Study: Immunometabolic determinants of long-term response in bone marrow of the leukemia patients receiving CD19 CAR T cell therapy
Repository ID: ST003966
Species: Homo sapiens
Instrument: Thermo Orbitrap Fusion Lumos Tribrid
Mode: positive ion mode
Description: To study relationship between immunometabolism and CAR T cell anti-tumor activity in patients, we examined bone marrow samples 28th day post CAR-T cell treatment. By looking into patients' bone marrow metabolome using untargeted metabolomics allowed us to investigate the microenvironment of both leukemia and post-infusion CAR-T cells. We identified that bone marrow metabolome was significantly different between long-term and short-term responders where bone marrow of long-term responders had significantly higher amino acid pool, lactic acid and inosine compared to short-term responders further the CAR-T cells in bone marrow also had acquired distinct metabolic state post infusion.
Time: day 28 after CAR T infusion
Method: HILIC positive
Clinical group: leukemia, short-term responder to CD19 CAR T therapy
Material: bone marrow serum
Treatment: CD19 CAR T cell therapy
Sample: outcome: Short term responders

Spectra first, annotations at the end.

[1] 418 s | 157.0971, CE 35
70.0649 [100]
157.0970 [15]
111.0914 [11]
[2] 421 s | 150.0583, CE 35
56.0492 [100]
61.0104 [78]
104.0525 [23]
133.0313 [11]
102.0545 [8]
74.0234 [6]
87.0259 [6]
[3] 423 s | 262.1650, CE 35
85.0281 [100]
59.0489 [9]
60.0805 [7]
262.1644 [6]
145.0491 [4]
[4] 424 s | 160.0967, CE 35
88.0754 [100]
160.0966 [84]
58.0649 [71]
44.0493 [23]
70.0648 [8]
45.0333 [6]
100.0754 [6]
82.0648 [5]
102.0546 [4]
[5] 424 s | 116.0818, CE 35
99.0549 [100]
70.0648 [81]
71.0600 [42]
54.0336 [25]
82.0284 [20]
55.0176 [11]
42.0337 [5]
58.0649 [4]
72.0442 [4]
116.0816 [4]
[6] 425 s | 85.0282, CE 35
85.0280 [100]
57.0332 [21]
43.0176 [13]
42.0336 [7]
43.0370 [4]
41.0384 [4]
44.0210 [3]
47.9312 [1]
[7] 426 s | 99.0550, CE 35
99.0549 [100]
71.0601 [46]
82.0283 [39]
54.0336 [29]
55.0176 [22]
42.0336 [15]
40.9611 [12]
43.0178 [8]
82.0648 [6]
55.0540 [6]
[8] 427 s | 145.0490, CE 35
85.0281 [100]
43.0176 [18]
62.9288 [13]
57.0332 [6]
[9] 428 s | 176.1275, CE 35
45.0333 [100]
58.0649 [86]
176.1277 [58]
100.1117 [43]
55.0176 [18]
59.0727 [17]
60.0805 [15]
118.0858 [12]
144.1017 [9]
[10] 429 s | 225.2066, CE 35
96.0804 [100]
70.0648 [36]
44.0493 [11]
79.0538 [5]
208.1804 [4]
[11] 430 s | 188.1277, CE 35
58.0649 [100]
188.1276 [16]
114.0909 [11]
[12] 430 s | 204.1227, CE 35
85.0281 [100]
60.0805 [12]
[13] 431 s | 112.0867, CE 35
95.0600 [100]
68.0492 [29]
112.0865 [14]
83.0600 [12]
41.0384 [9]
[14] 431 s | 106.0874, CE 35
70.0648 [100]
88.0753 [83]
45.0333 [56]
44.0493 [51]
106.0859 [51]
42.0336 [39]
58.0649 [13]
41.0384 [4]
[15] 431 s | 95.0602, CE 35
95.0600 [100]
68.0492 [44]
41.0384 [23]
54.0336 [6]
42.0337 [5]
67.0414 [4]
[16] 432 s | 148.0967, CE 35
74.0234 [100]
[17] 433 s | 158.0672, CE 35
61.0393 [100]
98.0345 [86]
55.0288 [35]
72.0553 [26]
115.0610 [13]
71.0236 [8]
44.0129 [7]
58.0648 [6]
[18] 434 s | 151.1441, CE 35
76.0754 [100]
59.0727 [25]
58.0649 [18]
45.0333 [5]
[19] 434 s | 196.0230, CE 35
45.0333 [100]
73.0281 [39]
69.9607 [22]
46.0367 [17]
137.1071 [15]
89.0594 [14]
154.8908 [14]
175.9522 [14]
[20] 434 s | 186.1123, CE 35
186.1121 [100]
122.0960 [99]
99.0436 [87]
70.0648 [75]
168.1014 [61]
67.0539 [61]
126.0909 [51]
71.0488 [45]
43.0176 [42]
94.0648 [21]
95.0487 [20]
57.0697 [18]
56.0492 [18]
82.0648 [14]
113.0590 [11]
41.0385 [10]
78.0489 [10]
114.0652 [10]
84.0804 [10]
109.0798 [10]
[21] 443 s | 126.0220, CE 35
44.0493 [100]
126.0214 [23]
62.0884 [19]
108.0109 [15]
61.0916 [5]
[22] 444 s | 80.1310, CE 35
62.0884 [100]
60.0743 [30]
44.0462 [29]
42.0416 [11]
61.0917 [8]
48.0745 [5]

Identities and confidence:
1 (157.0971): Likely formula C7H12N2O2 ([M+H]+, ion C7H13N2O2+). Likely class: Carboxylic acids and derivatives.
Chance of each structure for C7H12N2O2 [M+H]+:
0.16 4-Homoectoine, CC1=NCCCC(C(=O)O)N1
0.84 something else
Annotated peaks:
m/z 70.0649 C4H8N+
m/z 111.0914 C6H11N2+
m/z 157.0970 C7H13N2O2+ precursor
2 (150.0583): Level 2: Methionine | C5H11NO2S | [M+H]+ | CSCCC(N)C(=O)O. Compound class: Organic acids and derivatives > Carboxylic acids and derivatives.
Annotated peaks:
m/z 56.0492 C3H6N+
m/z 61.0104 C2H5S+
m/z 74.0234 C2H4NO2+
m/z 87.0259 C4H7S+
m/z 102.0545 C4H8NO2+
m/z 104.0525 C4H10NS+
m/z 133.0313 C5H9O2S+
3 (262.1650): Level 3: CAR 5:0;O | C12H23NO5 | [M+H]+. Only the carbons, unsaturation and extra oxygens of the chain are known.
Annotated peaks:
m/z 59.0489 C3H7O+
m/z 60.0805 C3H10N+
m/z 85.0281 C4H5O2+
m/z 145.0491 C6H9O4+
m/z 262.1644 C12H24NO5+ precursor
4 (160.0967): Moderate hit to Betonicine, C1(O)CC(C(=O)[O-])[N+](C)(C)C1; C7H13NO3 as [M+H]+. The formula is firmer than the structure.
Annotated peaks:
m/z 45.0333 C2H5O+
m/z 58.0649 C3H8N+
m/z 88.0754 C4H10NO+
m/z 160.0966 C7H14NO3+ precursor
5 (116.0818): Composition C4H10N3O+; not identified further.
Annotated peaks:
m/z 42.0337 C2H4N+
m/z 54.0336 C3H4N+
m/z 55.0176 C3H3O+
m/z 58.0649 C3H8N+
m/z 71.0600 C3H7N2+
m/z 72.0442 C3H6NO+
m/z 99.0549 C4H7N2O+
m/z 116.0816 C4H10N3O+ precursor
6 (85.0282): Composition C4H5O2+; not identified further. Possibly formed in the source.
Annotated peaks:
m/z 41.0384 C3H5+
m/z 43.0176 C2H3O+
m/z 57.0332 C3H5O+
m/z 85.0280 C4H5O2+ precursor
7 (99.0550): Composition C4H7N2O+; not identified further.
Annotated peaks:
m/z 42.0336 C2H4N+
m/z 43.0178 C2H3O+
m/z 54.0336 C3H4N+
m/z 55.0176 C3H3O+
m/z 71.0601 C3H7N2+
m/z 82.0283 C4H4NO+
m/z 99.0549 C4H7N2O+ precursor
8 (145.0490): Composition C6H9O4+; not identified further.
Annotated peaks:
m/z 43.0176 C2H3O+
m/z 57.0332 C3H5O+
m/z 85.0281 C4H5O2+
9 (176.1275): Composition C8H18NO3+; not identified further.
Chance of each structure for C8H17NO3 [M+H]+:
0.30 (2-carboxy-3-methoxypropyl)-trimethylazanium, COCC(C[N+](C)(C)C)C(=O)[O-]
0.70 something else
Annotated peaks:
m/z 45.0333 C2H5O+
m/z 55.0176 C3H3O+
m/z 58.0649 C3H8N+
m/z 60.0805 C3H10N+
m/z 100.1117 C6H14N+
m/z 118.0858 C5H12NO2+
m/z 144.1017 C7H14NO2+
m/z 176.1277 C8H18NO3+ precursor
10 (225.2066): Likely formula C12H24N4 ([M+H]+, ion C12H25N4+).
Chance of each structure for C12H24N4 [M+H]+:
0.09 CC1CC2NC(C)NC3NC(C)CC(N1)C23
0.08 5,12-dimethyl-1,4,8,11-tetrazacyclotetradeca-4,11-diene, CC1=NCCNCCC(C)=NCCNCC1
0.07 CC1CC2NC(C)CC3NC(C)CC(N1)N32
0.76 something else
Annotated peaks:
m/z 44.0493 C2H6N+
m/z 70.0648 C4H8N+
m/z 79.0538 C6H7+
m/z 96.0804 C6H10N+
m/z 208.1804 C12H22N3+
11 (188.1277): Composition C9H18NO3+; not identified further.
Annotated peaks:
m/z 58.0649 C3H8N+
m/z 114.0909 C6H12NO+
m/z 188.1276 C9H18NO3+ precursor
12 (204.1227): Composition C9H18NO4+; not identified further. Likely class: Carboxylic acids and derivatives.
Annotated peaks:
m/z 60.0805 C3H10N+
m/z 85.0281 C4H5O2+
13 (112.0867): [M+H]+, C5H9N3, C(CN)c1c[nH]cn1, Histamine [level 2].
Annotated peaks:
m/z 41.0384 C3H5+
m/z 68.0492 C4H6N+
m/z 83.0600 C4H7N2+
m/z 95.0600 C5H7N2+
m/z 112.0865 C5H10N3+ precursor
14 (106.0874): Composition C4H12NO2+; not identified further.
Annotated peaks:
m/z 41.0384 C3H5+
m/z 42.0336 C2H4N+
m/z 44.0493 C2H6N+
m/z 45.0333 C2H5O+
m/z 58.0649 C3H8N+
m/z 70.0648 C4H8N+
m/z 88.0753 C4H10NO+
m/z 106.0859 C4H12NO2+ precursor
15 (95.0602): Composition C5H7N2+; not identified further.
Annotated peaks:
m/z 41.0384 C3H5+
m/z 42.0337 C2H4N+
m/z 54.0336 C3H4N+
m/z 68.0492 C4H6N+
m/z 95.0600 C5H7N2+ precursor
16 (148.0967): Composition C6H14NO3+; not identified further. Likely class: Carboxylic acids and derivatives.
Annotated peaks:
m/z 74.0234 C2H4NO2+
17 (158.0672): Likely formula C4H7N5O2 ([M+H]+, ion C4H8N5O2+).
Chance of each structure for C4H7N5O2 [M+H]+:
0.10 NC(=O)NC1N=CNC(=O)N1 (in silico)
0.04 NC(=O)NC1NC(=O)N=C1N (in silico)
0.03 O=C1NNC2NC(=O)NC2N1 (in silico)
0.83 something else
Annotated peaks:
m/z 44.0129 CH2NO+
m/z 55.0288 C2H3N2+
m/z 71.0236 C2H3N2O+
m/z 98.0345 C3H4N3O+
18 (151.1441): Composition C6H19N2O2+; not identified further.
Annotated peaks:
m/z 45.0333 C2H5O+
m/z 58.0649 C3H8N+
m/z 76.0754 C3H10NO+
19 (196.0230): Likely formula C4H7N5O2 ([M+K]+, ion C4H7KN5O2+). Another ion of the same compound would help confirm this.
20 (186.1123): Composition C9H16NO3+; not identified further.
Annotated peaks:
m/z 41.0385 C3H5+
m/z 43.0176 C2H3O+
m/z 56.0492 C3H6N+
m/z 57.0697 C4H9+
m/z 67.0539 C5H7+
m/z 70.0648 C4H8N+
m/z 71.0488 C4H7O+
m/z 82.0648 C5H8N+
m/z 84.0804 C5H10N+
m/z 94.0648 C6H8N+
m/z 95.0487 C6H7O+
m/z 99.0436 C5H7O2+
m/z 113.0590 C6H9O2+
m/z 122.0960 C8H12N+
m/z 126.0909 C7H12NO+
m/z 168.1014 C9H14NO2+
m/z 186.1121 C9H16NO3+ precursor
21 (126.0220): C2H7NO3S, seen as [M+H]+; assigned to Taurine, NCCS(=O)(=O)O. Likely class: Organic sulfonic acids and derivatives.
Chance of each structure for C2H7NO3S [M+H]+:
0.97 Taurine, NCCS(=O)(=O)O
0.03 something else
Annotated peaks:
m/z 44.0493 C2H6N+
m/z 108.0109 C2H6NO2S+
m/z 126.0214 C2H8NO3S+ precursor
22 (80.1310): Unknown.
